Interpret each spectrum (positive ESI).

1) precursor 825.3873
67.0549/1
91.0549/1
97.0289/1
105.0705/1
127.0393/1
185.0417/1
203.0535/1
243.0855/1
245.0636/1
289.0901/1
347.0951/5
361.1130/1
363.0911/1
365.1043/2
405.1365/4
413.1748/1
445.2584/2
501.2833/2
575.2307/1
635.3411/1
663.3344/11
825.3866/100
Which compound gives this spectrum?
Ion C39H62NaO17+, likely [M+Na]+ of C39H62O17; structure open. Confidence 0.97. Energy setting: 27.5.
Peaks:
- 67.0549 = C5H7+
- 91.0549 = C7H7+
- 97.0289 = C5H5O2+
- 105.0705 = C8H9+
- 127.0393 = C6H7O3+
- 185.0417 = C6H10NaO5+
- 203.0535 = C6H12NaO6+
- 245.0636 = C8H14NaO7+
- 289.0901 = C10H18NaO8+
- 347.0951 = C12H20NaO10+
- 361.1130 = C15H21O10+
- 363.0911 = C12H20NaO11+
- 405.1365 = C15H26NaO11+
- 413.1748 = C27H25O4+
- 445.2584 = C26H37O6+
- 501.2833 = C27H42NaO7+
- 575.2307 = C24H40NaO14+
- 635.3411 = C32H52NaO11+
- 663.3344 = C33H52NaO12+
- 825.3866 = C39H62NaO17+ (precursor)

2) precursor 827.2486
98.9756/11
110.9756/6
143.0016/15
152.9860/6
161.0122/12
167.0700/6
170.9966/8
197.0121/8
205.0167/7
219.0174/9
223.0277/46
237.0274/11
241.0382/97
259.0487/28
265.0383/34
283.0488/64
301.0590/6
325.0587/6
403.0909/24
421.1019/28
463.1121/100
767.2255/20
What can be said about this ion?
Unknown. Energy setting: 27.5.

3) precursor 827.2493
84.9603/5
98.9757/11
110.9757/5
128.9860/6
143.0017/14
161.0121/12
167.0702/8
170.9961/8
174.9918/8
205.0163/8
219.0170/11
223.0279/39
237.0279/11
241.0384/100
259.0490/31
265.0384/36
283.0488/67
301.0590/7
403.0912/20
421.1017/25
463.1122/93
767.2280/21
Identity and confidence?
Unknown. Energy setting: 27.5.

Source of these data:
Species named by the depositors: Leonurus japonicus
Instrument: Q Exactive
Data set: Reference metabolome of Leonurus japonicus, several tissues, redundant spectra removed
